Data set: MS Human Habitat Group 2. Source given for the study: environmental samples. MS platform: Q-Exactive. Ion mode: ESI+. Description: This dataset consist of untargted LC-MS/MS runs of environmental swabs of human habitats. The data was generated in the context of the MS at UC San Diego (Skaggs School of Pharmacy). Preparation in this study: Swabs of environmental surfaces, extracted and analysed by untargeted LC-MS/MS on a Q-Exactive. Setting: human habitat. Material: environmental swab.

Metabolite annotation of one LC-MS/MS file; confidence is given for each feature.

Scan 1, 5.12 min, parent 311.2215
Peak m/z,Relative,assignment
81.070,18,C6H9+
93.070,13,C7H9+
95.086,22,C7H11+
109.101,15,C8H13+
121.101,11,C9H13+
275.200,12,C18H27O2+
277.216,13,
293.211,100,C18H29O3+
294.214,26,
295.226,13,
Best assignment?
The ion is C18H31O4+.

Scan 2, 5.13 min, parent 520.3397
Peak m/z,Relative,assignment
86.097,16,C5H12N+
104.107,71,C5H14NO+
105.034,6,C7H5O+
125.000,7,C2H6O4P+
149.060,31,C9H9O2+
163.075,6,C10H11O2+
184.073,100,C5H15NO4P+
185.077,6,
502.329,6,C26H49NO6P+
520.341,19,C26H51NO7P+ precursor
What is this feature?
lysophosphatidylcholine; LPC 18:2; C26H50NO7P; [M+H]+.

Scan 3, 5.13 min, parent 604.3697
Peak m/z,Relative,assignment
89.060,27,C4H9O2+
97.102,40,C7H13+
107.086,25,C8H11+
109.101,31,C8H13+
125.096,67,C8H13O+
189.112,60,C9H17O4+
227.127,100,C12H19O4+
245.142,26,C15H19NO2+•
399.237,34,C21H35O7+
415.232,24,C21H35O8+
Annotation?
The ion is C30H54NO11+.

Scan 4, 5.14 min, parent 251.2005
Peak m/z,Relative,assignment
81.070,84,C6H9+
93.070,40,C7H9+
95.086,100,C7H11+
107.086,36,C8H11+
109.101,60,C8H13+
121.101,39,C9H13+
123.117,27,C9H15+
133.101,27,C10H13+
135.117,35,C10H15+
251.200,41,C16H27O2+ precursor
What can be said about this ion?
The ion is C16H27O2+. Class: Fatty Acyls.

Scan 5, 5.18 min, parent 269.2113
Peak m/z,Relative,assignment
81.070,28,C6H9+
95.086,30,C7H11+
109.101,19,C8H13+
121.101,16,C9H13+
125.096,19,C8H13O+
135.117,12,C10H15+
141.127,21,C9H17O+
155.107,100,C9H15O2+
223.206,27,C15H27O+
251.200,29,C16H27O2+
What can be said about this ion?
The ion is C16H29O3+.

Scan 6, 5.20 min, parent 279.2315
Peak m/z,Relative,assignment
81.070,97,C6H9+
93.070,27,C7H9+
95.086,100,C7H11+
107.086,25,C8H11+
109.101,57,C8H13+
121.101,27,C9H13+
123.117,30,C9H15+
135.117,20,C10H15+
149.023,87,
279.231,37,C18H31O2+ precursor
Which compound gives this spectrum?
The ion is C18H31O2+.

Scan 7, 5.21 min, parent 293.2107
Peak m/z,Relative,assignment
81.070,59,C6H9+
83.086,42,C6H11+
95.086,60,C7H11+
97.102,48,C7H13+
107.086,47,C8H11+
121.101,42,C9H13+
133.101,44,C10H13+
217.195,85,C16H25+
235.205,97,C16H27O+
293.211,100,C18H29O3+ precursor
Identity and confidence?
The ion is C18H29O3+.

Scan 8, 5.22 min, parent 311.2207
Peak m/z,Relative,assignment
81.070,72,C6H9+
83.086,36,C6H11+
93.070,46,C7H9+
95.086,83,C7H11+
107.086,47,C8H11+
109.101,58,C8H13+
121.101,47,C9H13+
125.096,48,C8H13O+
275.200,47,C18H27O2+
293.211,100,C18H29O3+
Annotation?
The ion is C18H31O4+. Class: Fatty Acyls.

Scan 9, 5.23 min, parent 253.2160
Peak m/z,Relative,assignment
81.070,71,C6H9+
83.086,66,C6H11+
95.086,84,C7H11+
97.102,70,C7H13+
109.101,54,C8H13+
121.101,39,C9H13+
133.101,43,C10H13+
135.117,40,C10H15+
217.195,100,C16H25+
235.205,68,C16H27O+
Identity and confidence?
The ion is C16H29O2+. Class: Fatty Acyls.

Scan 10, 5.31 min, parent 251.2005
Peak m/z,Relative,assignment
79.055,28,C6H7+
81.070,59,C6H9+
93.070,55,C7H9+
95.086,58,C7H11+
107.086,38,C8H11+
109.101,42,C8H13+
121.101,100,C9H13+
123.117,29,C9H15+
135.117,59,C10H15+
205.195,65,C15H25+
What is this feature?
The ion is C16H27O2+.

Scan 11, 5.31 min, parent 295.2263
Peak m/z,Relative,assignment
81.070,66,C6H9+
93.070,67,C7H9+
95.086,57,C7H11+
99.081,54,C6H11O+
107.086,47,C8H11+
121.101,50,C9H13+
135.117,56,C10H15+
151.112,48,C10H15O+
179.143,100,C12H19O+
277.216,98,C18H29O2+
Best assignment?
Ion C18H31O3+, likely [M+H]+ of C18H30O3; structure open.

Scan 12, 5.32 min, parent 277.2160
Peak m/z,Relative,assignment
79.055,40,C6H7+
81.070,100,C6H9+
93.070,78,C7H9+
95.086,85,C7H11+
107.086,66,C8H11+
109.102,48,C8H13+
121.101,55,C9H13+
135.117,49,C10H15+
151.112,40,C10H15O+
277.215,78,C18H29O2+ precursor
What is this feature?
The ion is C18H29O2+. May be an in-source fragment.

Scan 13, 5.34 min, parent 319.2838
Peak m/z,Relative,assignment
85.102,17,C6H13+
89.060,100,
90.063,5,
107.071,4,C4H11O3+
133.086,18,
151.096,28,C6H15O4+
152.100,2,
Best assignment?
Level 3: C18H38O4 | [M+H]+ | Triethylene Glycol Monododecyl Ether or isomer | CCCCCCCCCCCCOCCOCCOCCO Chain isomers are possible.

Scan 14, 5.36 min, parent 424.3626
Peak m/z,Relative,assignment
85.102,18,C6H13+
89.060,100,
90.063,5,
133.086,53,
177.112,11,
239.149,18,C10H23O6+
257.247,5,
322.310,7,C21H40NO+
407.336,23,C22H47O6+
408.340,7,
What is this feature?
[M+NH4]+ of C22H46O6: Laureth-5, CCCCCCCCCCCCOCCOCCOCCOCCOCCO, or an isomer much like it. Class: Organooxygen compounds.
Ranked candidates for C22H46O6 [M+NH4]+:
- Laureth-5, CCCCCCCCCCCCOCCOCCOCCOCCOCCO: 0.50
- none of these: 0.50

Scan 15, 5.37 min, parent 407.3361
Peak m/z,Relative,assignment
85.102,18,C6H13+
89.060,100,
90.063,5,
97.101,3,C7H13+
133.086,43,
151.096,3,C6H15O4+
177.112,6,
195.123,3,C8H19O5+
239.149,8,C10H23O6+
407.336,3,C22H47O6+ precursor
What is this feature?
Formula C22H46O6, ion [M+H]+. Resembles Laureth-5 (CCCCCCCCCCCCOCCOCCOCCOCCOCCO) but not peak for peak; possibly an isomer. Branching and double-bond position are not determined by this spectrum. Class: Organic oxygen compounds > Organooxygen compounds. Co-elutes with 14, which gives this ion as a fragment: possibly formed in the source.

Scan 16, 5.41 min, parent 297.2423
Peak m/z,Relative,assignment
81.070,46,C6H9+
95.086,51,C7H11+
109.101,34,C8H13+
123.117,16,C9H15+
169.122,33,C10H17O2+
169.158,16,C11H21O+
183.138,100,C11H19O2+
184.141,15,
251.237,19,C17H31O+
279.231,30,C18H31O2+
Best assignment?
The ion is C18H33O3+.

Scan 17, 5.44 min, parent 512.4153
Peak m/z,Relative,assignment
85.102,18,C6H13+
87.045,4,C4H7O2+
89.060,100,C4H9O2+
117.091,5,C6H13O2+
133.086,57,C6H13O3+
177.112,18,C8H17O4+
257.247,7,C16H33O2+
327.201,8,C14H31O8+
495.389,13,C26H55O8+
496.392,5,
What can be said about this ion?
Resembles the [M+NH4]+ spectrum of Polidocanol (CCCCCCCCCCCCOCCOCCOCCOCCOCCOCCOCCOCCOCCO, m/z 600.4681); the precursor differs by -C4H8O2. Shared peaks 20, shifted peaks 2. That gives C26H54O8 ([M+NH4]+). The formula is firmer than the structure.

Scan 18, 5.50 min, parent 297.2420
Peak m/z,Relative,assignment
81.070,90,C6H9+
83.086,60,C6H11+
93.070,47,C7H9+
95.086,100,C7H11+
109.101,57,C8H13+
121.101,81,C9H13+
135.117,63,C10H15+
183.138,68,C11H19O2+
233.226,55,C17H29+
251.237,66,C17H31O+
Identity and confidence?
The ion is C18H33O3+.

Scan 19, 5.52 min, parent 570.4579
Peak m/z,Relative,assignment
85.102,29,C6H13+
87.045,7,C4H7O2+
89.060,100,C4H9O2+
117.091,7,C6H13O2+
133.086,74,C6H13O3+
177.112,26,C8H17O4+
221.138,6,C10H21O5+
371.227,11,C16H35O9+
553.431,13,C29H61O9+
554.434,5,
What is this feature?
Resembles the [M+NH4]+ spectrum of Polidocanol (CCCCCCCCCCCCOCCOCCOCCOCCOCCOCCOCCOCCOCCO, m/z 600.4681); the precursor differs by -CH2O. (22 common, 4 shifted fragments) Ion C29H64NO9+, neutral C29H60O9. Treat the relationship as a lead only.

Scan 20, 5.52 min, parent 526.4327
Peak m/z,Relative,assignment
85.102,29,C6H13+
87.045,6,C4H7O2+
89.060,100,
103.039,7,C4H7O3+
133.086,73,
134.089,6,
177.112,22,
327.201,17,C14H31O8+
509.405,18,C27H57O8+
510.408,7,
What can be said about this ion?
Ion C27H60NO8+, likely [M+NH4]+ of C27H56O8; structure open. Class: Organooxygen compounds.
Ranked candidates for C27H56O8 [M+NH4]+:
- CCCCCCCCCCCCCOCCOCCOCCOCCOCCOCCOCCO: 0.19
- CCCCCCCCCCCC(C)OCCOCCOCCOCCOCCOCCOCCO (in silico): 0.10
- none of these: 0.71
